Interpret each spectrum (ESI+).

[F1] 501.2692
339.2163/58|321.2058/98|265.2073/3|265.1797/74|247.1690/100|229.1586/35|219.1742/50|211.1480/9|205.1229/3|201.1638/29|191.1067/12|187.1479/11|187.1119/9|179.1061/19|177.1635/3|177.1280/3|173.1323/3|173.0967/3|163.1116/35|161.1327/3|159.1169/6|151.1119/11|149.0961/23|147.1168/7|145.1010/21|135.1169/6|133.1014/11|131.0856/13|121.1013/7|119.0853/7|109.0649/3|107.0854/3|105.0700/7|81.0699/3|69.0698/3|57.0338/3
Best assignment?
Likely formula C25H40O10 ([M+H]+, ion C25H41O10+). Elutes at 7.2 min.
Fragment ions: 339.2163: C19H31O5+ | 321.2058: C19H29O4+ | 265.1797: C16H25O3+ | 247.1690: C16H23O2+ | 229.1586: C16H21O+ | 219.1742: C15H23O+ | 211.1480: C16H19+ | 201.1638: C15H21+ | 191.1067: C12H15O2+ | 187.1479: C14H19+ | 187.1119: C13H15O+ | 179.1061: C11H15O2+ | 163.1116: C11H15O+ | 159.1169: C12H15+ | 151.1119: C10H15O+ | 149.0961: C10H13O+ | 147.1168: C11H15+ | 145.1010: C11H13+ | 135.1169: C10H15+ | 133.1014: C10H13+ | 131.0856: C10H11+ | 121.1013: C9H13+ | 119.0853: C9H11+ | 105.0700: C8H9+

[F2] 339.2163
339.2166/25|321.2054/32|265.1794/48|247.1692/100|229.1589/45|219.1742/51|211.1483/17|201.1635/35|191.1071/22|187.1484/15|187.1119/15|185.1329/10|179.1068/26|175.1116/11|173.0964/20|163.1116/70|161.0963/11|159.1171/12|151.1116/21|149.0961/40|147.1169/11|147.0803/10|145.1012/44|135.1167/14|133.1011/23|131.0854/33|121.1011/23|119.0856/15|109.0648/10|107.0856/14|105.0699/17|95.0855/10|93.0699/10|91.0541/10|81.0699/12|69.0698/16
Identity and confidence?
The ion is C19H31O5+. Elutes at 7.2 min.
Fragment ions: 339.2166: C19H31O5+ (precursor) | 321.2054: C19H29O4+ loss of H2O | 265.1794: C16H25O3+ loss of C3H6O2 | 247.1692: C16H23O2+ loss of C3H8O3 | 229.1589: C16H21O+ | 219.1742: C15H23O+ | 211.1483: C16H19+ | 201.1635: C15H21+ | 191.1071: C12H15O2+ | 187.1484: C14H19+ | 185.1329: C14H17+ | 179.1068: C11H15O2+ | 175.1116: C12H15O+ | 173.0964: C12H13O+ | 163.1116: C11H15O+ | 161.0963: C11H13O+ | 159.1171: C12H15+ | 151.1116: C10H15O+ | 149.0961: C10H13O+ | 147.1169: C11H15+ | 147.0803: C10H11O+ | 145.1012: C11H13+ | 135.1167: C10H15+ | 133.1011: C10H13+ | 131.0854: C10H11+ | 121.1011: C9H13+ | 119.0856: C9H11+ | 109.0648: C7H9O+ | 107.0856: C8H11+ | 105.0699: C8H9+ | 95.0855: C7H11+ | 93.0699: C7H9+ | 91.0541: C7H7+ | 81.0699: C6H9+ | 69.0698: C5H9+

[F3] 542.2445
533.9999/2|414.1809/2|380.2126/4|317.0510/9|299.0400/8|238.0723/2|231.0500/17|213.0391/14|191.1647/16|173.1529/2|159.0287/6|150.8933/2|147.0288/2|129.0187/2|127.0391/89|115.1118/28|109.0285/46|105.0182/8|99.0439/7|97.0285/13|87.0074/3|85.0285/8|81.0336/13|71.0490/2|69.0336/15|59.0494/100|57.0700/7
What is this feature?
Likely formula C22H36O14 ([M+NH4]+, ion C22H40NO14+). Elutes at 7.2 min.
Fragment ions: 231.0500: C9H11O7+ | 213.0391: C9H9O6+ | 191.1647: C10H23O3+ | 159.0287: C6H7O5+ | 127.0391: C6H7O3+ | 115.1118: C7H15O+ | 109.0285: C6H5O2+ | 105.0182: C3H5O4+ | 99.0439: C5H7O2+ | 97.0285: C5H5O2+ | 85.0285: C4H5O2+ | 81.0336: C5H5O+ | 69.0336: C4H5O+ | 59.0494: C3H7O+ | 57.0700: C4H9+

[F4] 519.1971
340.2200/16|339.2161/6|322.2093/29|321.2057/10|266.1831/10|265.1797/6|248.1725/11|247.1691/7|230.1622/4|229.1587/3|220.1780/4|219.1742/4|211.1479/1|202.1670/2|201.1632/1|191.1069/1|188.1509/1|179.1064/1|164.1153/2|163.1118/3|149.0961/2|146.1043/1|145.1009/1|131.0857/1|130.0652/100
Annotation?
No annotation. Elutes at 7.2 min.

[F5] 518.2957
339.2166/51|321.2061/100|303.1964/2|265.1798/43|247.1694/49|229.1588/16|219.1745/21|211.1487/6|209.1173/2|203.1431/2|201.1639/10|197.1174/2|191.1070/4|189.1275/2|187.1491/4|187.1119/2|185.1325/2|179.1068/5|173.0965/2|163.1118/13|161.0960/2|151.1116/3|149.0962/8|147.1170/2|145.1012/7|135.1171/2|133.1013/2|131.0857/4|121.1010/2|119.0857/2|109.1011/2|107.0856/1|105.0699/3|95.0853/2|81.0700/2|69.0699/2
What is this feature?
Likely formula C25H40O10 ([M+NH4]+, ion C25H44NO10+). Class: Fatty Acyls. Elutes at 7.2 min.
Fragment ions: 339.2166: C19H31O5+ | 321.2061: C19H29O4+ | 265.1798: C16H25O3+ | 247.1694: C16H23O2+ | 229.1588: C16H21O+ | 219.1745: C15H23O+ | 211.1487: C16H19+ | 201.1639: C15H21+ | 191.1070: C12H15O2+ | 179.1068: C11H15O2+ | 163.1118: C11H15O+ | 149.0962: C10H13O+ | 145.1012: C11H13+ | 131.0857: C10H11+

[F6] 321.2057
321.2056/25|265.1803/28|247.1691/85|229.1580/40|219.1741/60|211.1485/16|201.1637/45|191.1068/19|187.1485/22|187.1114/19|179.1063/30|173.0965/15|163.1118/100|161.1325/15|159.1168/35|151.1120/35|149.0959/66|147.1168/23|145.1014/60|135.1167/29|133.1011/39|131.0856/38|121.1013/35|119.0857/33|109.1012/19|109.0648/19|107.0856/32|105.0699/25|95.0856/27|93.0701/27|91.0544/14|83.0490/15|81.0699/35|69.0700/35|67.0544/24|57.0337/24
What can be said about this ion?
The ion is C19H29O4+. Possibly formed in the source. Elutes at 7.2 min.
Fragment ions: 321.2056: C19H29O4+ (precursor) | 265.1803: C16H25O3+ loss of C3H4O | 247.1691: C16H23O2+ loss of C3H6O2 | 229.1580: C16H21O+ loss of C3H8O3 | 219.1741: C15H23O+ | 211.1485: C16H19+ | 201.1637: C15H21+ | 191.1068: C12H15O2+ | 187.1485: C14H19+ | 187.1114: C13H15O+ | 179.1063: C11H15O2+ | 173.0965: C12H13O+ | 163.1118: C11H15O+ | 161.1325: C12H17+ | 159.1168: C12H15+ | 151.1120: C10H15O+ | 149.0959: C10H13O+ | 147.1168: C11H15+ | 145.1014: C11H13+ | 135.1167: C10H15+ | 133.1011: C10H13+ | 131.0856: C10H11+ | 121.1013: C9H13+ | 119.0857: C9H11+ | 109.1012: C8H13+ | 109.0648: C7H9O+ | 107.0856: C8H11+ | 105.0699: C8H9+ | 95.0856: C7H11+ | 93.0701: C7H9+ | 91.0544: C7H7+ | 83.0490: C5H7O+ | 81.0699: C6H9+ | 69.0700: C5H9+ | 67.0544: C5H7+ | 57.0337: C3H5O+

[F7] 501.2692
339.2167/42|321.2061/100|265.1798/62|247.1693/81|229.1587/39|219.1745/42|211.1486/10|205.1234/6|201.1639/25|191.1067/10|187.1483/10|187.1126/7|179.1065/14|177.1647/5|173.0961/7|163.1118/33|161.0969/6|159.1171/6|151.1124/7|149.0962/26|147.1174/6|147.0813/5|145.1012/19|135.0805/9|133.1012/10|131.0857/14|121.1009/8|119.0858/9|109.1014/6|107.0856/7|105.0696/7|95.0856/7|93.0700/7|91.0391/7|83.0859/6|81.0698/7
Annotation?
Likely formula C25H40O10 ([M+H]+, ion C25H41O10+). Elutes at 7.2 min.
Fragment ions: 339.2167: C19H31O5+ | 321.2061: C19H29O4+ | 265.1798: C16H25O3+ | 247.1693: C16H23O2+ | 229.1587: C16H21O+ | 219.1745: C15H23O+ | 211.1486: C16H19+ | 201.1639: C15H21+ | 191.1067: C12H15O2+ | 187.1483: C14H19+ | 187.1126: C13H15O+ | 179.1065: C11H15O2+ | 177.1647: C13H21+ | 173.0961: C12H13O+ | 163.1118: C11H15O+ | 161.0969: C11H13O+ | 159.1171: C12H15+ | 151.1124: C10H15O+ | 149.0962: C10H13O+ | 147.1174: C11H15+ | 147.0813: C10H11O+ | 145.1012: C11H13+ | 135.0805: C9H11O+ | 133.1012: C10H13+ | 131.0857: C10H11+ | 121.1009: C9H13+ | 119.0858: C9H11+ | 109.1014: C8H13+ | 107.0856: C8H11+ | 105.0696: C8H9+ | 95.0856: C7H11+ | 93.0700: C7H9+ | 91.0391: C3H7O3+ | 83.0859: C6H11+ | 81.0698: C6H9+

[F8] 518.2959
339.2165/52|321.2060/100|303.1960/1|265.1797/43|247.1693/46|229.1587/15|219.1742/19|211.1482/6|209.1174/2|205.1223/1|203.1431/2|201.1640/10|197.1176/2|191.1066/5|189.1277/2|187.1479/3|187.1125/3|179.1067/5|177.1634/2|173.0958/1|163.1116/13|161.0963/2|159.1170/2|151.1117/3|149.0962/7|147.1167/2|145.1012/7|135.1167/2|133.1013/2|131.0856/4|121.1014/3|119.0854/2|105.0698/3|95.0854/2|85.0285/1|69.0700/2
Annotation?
Likely formula C25H40O10 ([M+NH4]+, ion C25H44NO10+). Class: Fatty Acyls. Elutes at 7.2 min.
Fragment ions: 339.2165: C19H31O5+ | 321.2060: C19H29O4+ | 265.1797: C16H25O3+ | 247.1693: C16H23O2+ | 229.1587: C16H21O+ | 219.1742: C15H23O+ | 211.1482: C16H19+ | 201.1640: C15H21+ | 191.1066: C12H15O2+ | 179.1067: C11H15O2+ | 163.1116: C11H15O+ | 149.0962: C10H13O+ | 145.1012: C11H13+ | 131.0856: C10H11+

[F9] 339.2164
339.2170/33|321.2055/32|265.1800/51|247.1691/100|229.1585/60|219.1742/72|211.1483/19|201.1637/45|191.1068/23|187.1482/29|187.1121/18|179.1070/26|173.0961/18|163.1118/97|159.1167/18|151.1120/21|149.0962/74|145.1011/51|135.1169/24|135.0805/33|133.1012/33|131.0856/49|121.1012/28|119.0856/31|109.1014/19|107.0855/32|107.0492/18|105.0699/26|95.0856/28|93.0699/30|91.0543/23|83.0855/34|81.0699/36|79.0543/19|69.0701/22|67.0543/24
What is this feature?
The ion is C19H31O5+. Elutes at 7.2 min.
Fragment ions: 339.2170: C19H31O5+ (precursor) | 321.2055: C19H29O4+ loss of H2O | 265.1800: C16H25O3+ loss of C3H6O2 | 247.1691: C16H23O2+ loss of C3H8O3 | 229.1585: C16H21O+ | 219.1742: C15H23O+ | 211.1483: C16H19+ | 201.1637: C15H21+ | 191.1068: C12H15O2+ | 187.1482: C14H19+ | 179.1070: C11H15O2+ | 173.0961: C12H13O+ | 163.1118: C11H15O+ | 159.1167: C12H15+ | 151.1120: C10H15O+ | 149.0962: C10H13O+ | 145.1011: C11H13+ | 135.1169: C10H15+ | 135.0805: C9H11O+ | 133.1012: C10H13+ | 131.0856: C10H11+ | 121.1012: C9H13+ | 119.0856: C9H11+ | 109.1014: C8H13+ | 107.0855: C8H11+ | 107.0492: C7H7O+ | 105.0699: C8H9+ | 95.0856: C7H11+ | 93.0699: C7H9+ | 91.0543: C7H7+ | 83.0855: C6H11+ | 81.0699: C6H9+ | 79.0543: C6H7+ | 69.0701: C5H9+ | 67.0543: C5H7+

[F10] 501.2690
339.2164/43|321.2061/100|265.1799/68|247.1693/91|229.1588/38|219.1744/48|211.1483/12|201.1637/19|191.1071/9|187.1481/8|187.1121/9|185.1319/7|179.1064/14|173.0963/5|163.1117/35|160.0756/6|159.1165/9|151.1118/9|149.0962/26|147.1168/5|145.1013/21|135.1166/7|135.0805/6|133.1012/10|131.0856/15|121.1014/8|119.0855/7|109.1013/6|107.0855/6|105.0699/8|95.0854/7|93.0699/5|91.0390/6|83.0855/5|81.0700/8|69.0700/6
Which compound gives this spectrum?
Likely formula C25H40O10 ([M+H]+, ion C25H41O10+). Elutes at 7.3 min.
Fragment ions: 339.2164: C19H31O5+ | 321.2061: C19H29O4+ | 265.1799: C16H25O3+ | 247.1693: C16H23O2+ | 229.1588: C16H21O+ | 219.1744: C15H23O+ | 211.1483: C16H19+ | 201.1637: C15H21+ | 191.1071: C12H15O2+ | 187.1481: C14H19+ | 187.1121: C13H15O+ | 185.1319: C14H17+ | 179.1064: C11H15O2+ | 173.0963: C12H13O+ | 163.1117: C11H15O+ | 159.1165: C12H15+ | 151.1118: C10H15O+ | 149.0962: C10H13O+ | 147.1168: C11H15+ | 145.1013: C11H13+ | 135.1166: C10H15+ | 135.0805: C9H11O+ | 133.1012: C10H13+ | 131.0856: C10H11+ | 121.1014: C9H13+ | 119.0855: C9H11+ | 109.1013: C8H13+ | 107.0855: C8H11+ | 105.0699: C8H9+ | 95.0854: C7H11+ | 93.0699: C7H9+ | 91.0390: C3H7O3+ | 83.0855: C6H11+ | 81.0700: C6H9+ | 69.0700: C5H9+

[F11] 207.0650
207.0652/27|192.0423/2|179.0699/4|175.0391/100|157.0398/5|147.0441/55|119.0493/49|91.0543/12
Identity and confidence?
The ion is C11H11O4+. Class: Cinnamic acids and derivatives. Possibly formed in the source. Elutes at 7.3 min.
Fragment ions: 207.0652: C11H11O4+ (precursor) | 179.0699: C10H11O3+ loss of CO | 175.0391: C10H7O3+ loss of CH4O | 147.0441: C9H7O2+ loss of C2H4O2 | 119.0493: C8H7O+ loss of C3H4O3 | 91.0543: C7H7+

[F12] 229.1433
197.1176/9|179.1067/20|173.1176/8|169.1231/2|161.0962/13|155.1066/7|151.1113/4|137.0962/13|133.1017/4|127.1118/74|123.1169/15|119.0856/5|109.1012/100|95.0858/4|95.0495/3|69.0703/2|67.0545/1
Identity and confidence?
Likely formula C12H20O4 ([M+H]+, ion C12H21O4+). Class: Keto acids and derivatives. Elutes at 7.3 min.
Fragment ions: 197.1176: C11H17O3+ loss of CH4O | 179.1067: C11H15O2+ loss of CH6O2 | 173.1176: C9H17O3+ loss of C3H4O | 161.0962: C11H13O+ loss of CH8O3 | 155.1066: C9H15O2+ loss of C3H6O2 | 151.1113: C10H15O+ loss of C2H6O3 | 137.0962: C9H13O+ loss of C3H8O3 | 127.1118: C8H15O+ | 123.1169: C9H15+ | 119.0856: C9H11+ | 109.1012: C8H13+ | 95.0858: C7H11+

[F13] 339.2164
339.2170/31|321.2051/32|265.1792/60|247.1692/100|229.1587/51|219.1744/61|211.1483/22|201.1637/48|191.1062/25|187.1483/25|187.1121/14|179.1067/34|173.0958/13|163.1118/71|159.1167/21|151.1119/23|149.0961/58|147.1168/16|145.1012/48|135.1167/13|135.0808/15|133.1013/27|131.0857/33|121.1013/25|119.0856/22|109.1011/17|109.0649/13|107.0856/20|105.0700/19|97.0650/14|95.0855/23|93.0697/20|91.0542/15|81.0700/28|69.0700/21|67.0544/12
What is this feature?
The ion is C19H31O5+. Elutes at 7.3 min.
Fragment ions: 339.2170: C19H31O5+ (precursor) | 265.1792: C16H25O3+ loss of C3H6O2 | 247.1692: C16H23O2+ loss of C3H8O3 | 229.1587: C16H21O+ | 219.1744: C15H23O+ | 211.1483: C16H19+ | 201.1637: C15H21+ | 191.1062: C12H15O2+ | 187.1483: C14H19+ | 179.1067: C11H15O2+ | 173.0958: C12H13O+ | 163.1118: C11H15O+ | 159.1167: C12H15+ | 151.1119: C10H15O+ | 149.0961: C10H13O+ | 147.1168: C11H15+ | 145.1012: C11H13+ | 135.1167: C10H15+ | 135.0808: C9H11O+ | 133.1013: C10H13+ | 131.0857: C10H11+ | 121.1013: C9H13+ | 119.0856: C9H11+ | 109.1011: C8H13+ | 109.0649: C7H9O+ | 107.0856: C8H11+ | 105.0700: C8H9+ | 97.0650: C6H9O+ | 95.0855: C7H11+ | 93.0697: C7H9+ | 91.0542: C7H7+ | 81.0700: C6H9+ | 69.0700: C5H9+ | 67.0544: C5H7+

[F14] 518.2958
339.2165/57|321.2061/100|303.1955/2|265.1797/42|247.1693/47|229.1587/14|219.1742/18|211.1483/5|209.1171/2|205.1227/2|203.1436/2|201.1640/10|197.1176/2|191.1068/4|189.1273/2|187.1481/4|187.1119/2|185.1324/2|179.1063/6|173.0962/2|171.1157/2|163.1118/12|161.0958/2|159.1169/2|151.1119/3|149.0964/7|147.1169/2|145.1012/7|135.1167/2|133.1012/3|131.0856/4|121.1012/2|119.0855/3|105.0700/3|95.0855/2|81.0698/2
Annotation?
Likely formula C25H40O10 ([M+NH4]+, ion C25H44NO10+). Class: Fatty Acyls. Elutes at 7.3 min.
Fragment ions: 339.2165: C19H31O5+ | 321.2061: C19H29O4+ | 265.1797: C16H25O3+ | 247.1693: C16H23O2+ | 229.1587: C16H21O+ | 219.1742: C15H23O+ | 211.1483: C16H19+ | 201.1640: C15H21+ | 179.1063: C11H15O2+ | 163.1118: C11H15O+ | 149.0964: C10H13O+ | 145.1012: C11H13+ | 131.0856: C10H11+

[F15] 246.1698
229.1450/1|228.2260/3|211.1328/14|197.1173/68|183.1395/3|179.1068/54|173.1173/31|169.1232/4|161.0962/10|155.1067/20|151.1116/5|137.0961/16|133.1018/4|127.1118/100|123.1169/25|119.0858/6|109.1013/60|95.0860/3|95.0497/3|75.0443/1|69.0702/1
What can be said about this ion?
The ion is C12H24NO4+. Class: Keto acids and derivatives. Elutes at 7.3 min.
Fragment ions: 211.1328: C12H19O3+ loss of H2O + NH3 | 197.1173: C11H17O3+ loss of CH7NO | 179.1068: C11H15O2+ loss of CH9NO2 | 173.1173: C9H17O3+ loss of C3H7NO | 161.0962: C11H13O+ loss of CH11NO3 | 155.1067: C9H15O2+ loss of C3H9NO2 | 151.1116: C10H15O+ loss of C2H9NO3 | 137.0961: C9H13O+ | 127.1118: C8H15O+ | 123.1169: C9H15+ | 119.0858: C9H11+ | 109.1013: C8H13+

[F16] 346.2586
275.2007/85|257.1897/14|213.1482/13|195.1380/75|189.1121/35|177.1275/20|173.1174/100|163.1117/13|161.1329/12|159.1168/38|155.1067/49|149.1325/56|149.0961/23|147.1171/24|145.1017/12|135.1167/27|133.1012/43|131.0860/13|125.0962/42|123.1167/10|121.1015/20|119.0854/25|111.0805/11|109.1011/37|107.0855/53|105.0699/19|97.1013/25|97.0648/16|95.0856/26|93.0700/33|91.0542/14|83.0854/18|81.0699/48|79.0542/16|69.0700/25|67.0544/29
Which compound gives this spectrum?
Likely formula C18H32O5 ([M+NH4]+, ion C18H36NO5+). Class: Fatty Acyls. Elutes at 7.3 min.
Fragment ions: 275.2007: C18H27O2+ loss of H9NO3 | 257.1897: C18H25O+ loss of H11NO4 | 213.1482: C12H21O3+ | 189.1121: C9H17O4+ | 177.1275: C12H17O+ | 173.1174: C9H17O3+ | 163.1117: C11H15O+ | 161.1329: C12H17+ | 159.1168: C12H15+ | 155.1067: C9H15O2+ | 149.1325: C11H17+ | 149.0961: C10H13O+ | 147.1171: C11H15+ | 145.1017: C11H13+ | 135.1167: C10H15+ | 133.1012: C10H13+ | 131.0860: C10H11+ | 125.0962: C8H13O+ | 123.1167: C9H15+ | 121.1015: C9H13+ | 119.0854: C9H11+ | 111.0805: C7H11O+ | 109.1011: C8H13+ | 107.0855: C8H11+ | 105.0699: C8H9+ | 97.1013: C7H13+ | 97.0648: C6H9O+ | 95.0856: C7H11+ | 93.0700: C7H9+ | 91.0542: C7H7+ | 83.0854: C6H11+ | 81.0699: C6H9+ | 79.0542: C6H7+ | 69.0700: C5H9+ | 67.0544: C5H7+

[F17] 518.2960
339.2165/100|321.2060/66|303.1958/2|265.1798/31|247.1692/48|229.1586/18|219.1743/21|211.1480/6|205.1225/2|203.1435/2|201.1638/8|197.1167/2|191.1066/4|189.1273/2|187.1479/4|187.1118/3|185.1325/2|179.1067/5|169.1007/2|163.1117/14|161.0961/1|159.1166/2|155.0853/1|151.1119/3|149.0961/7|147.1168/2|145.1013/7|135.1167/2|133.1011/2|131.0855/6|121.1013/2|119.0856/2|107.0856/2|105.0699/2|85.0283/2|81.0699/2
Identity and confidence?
Likely formula C25H40O10 ([M+NH4]+, ion C25H44NO10+). Class: Fatty Acyls. Elutes at 7.3 min.
Fragment ions: 339.2165: C19H31O5+ | 321.2060: C19H29O4+ | 265.1798: C16H25O3+ | 247.1692: C16H23O2+ | 229.1586: C16H21O+ | 219.1743: C15H23O+ | 211.1480: C16H19+ | 201.1638: C15H21+ | 191.1066: C12H15O2+ | 187.1479: C14H19+ | 179.1067: C11H15O2+ | 163.1117: C11H15O+ | 149.0961: C10H13O+ | 145.1013: C11H13+ | 131.0855: C10H11+

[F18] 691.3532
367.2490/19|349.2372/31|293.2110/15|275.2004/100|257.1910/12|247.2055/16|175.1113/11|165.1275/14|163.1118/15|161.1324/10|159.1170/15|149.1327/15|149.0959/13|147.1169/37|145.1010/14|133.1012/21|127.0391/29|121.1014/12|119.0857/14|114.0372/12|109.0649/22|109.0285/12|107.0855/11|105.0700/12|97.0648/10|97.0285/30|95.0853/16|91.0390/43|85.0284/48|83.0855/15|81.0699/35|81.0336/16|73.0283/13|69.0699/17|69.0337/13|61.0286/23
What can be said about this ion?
The ion is C33H55O15+. Elutes at 7.3 min.
Fragment ions: 367.2490: C21H35O5+ | 349.2372: C21H33O4+ | 293.2110: C18H29O3+ | 275.2004: C18H27O2+ | 257.1910: C18H25O+ | 247.2055: C17H27O+ | 175.1113: C12H15O+ | 165.1275: C11H17O+ | 163.1118: C11H15O+ | 161.1324: C12H17+ | 159.1170: C12H15+ | 149.1327: C11H17+ | 149.0959: C10H13O+ | 147.1169: C11H15+ | 145.1010: C11H13+ | 133.1012: C10H13+ | 127.0391: C6H7O3+ | 121.1014: C9H13+ | 119.0857: C9H11+ | 109.0649: C7H9O+ | 109.0285: C6H5O2+ | 107.0855: C8H11+ | 105.0700: C8H9+ | 97.0648: C6H9O+ | 97.0285: C5H5O2+ | 95.0853: C7H11+ | 91.0390: C3H7O3+ | 85.0284: C4H5O2+ | 83.0855: C6H11+ | 81.0699: C6H9+ | 81.0336: C5H5O+ | 73.0283: C3H5O2+ | 69.0699: C5H9+ | 69.0337: C4H5O+ | 61.0286: C2H5O2+

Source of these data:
Organism: Arabidopsis thaliana
Acquired on: Q Exactive
Study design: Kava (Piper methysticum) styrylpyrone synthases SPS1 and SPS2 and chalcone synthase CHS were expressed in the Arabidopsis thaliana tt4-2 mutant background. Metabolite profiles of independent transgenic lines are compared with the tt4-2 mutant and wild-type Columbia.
Genotype: tt4-2 mutant expressing kava SPS2
Study: Expression of kava SPS1, SPS2, and CHS in Arabidopsis thaliana
MassIVE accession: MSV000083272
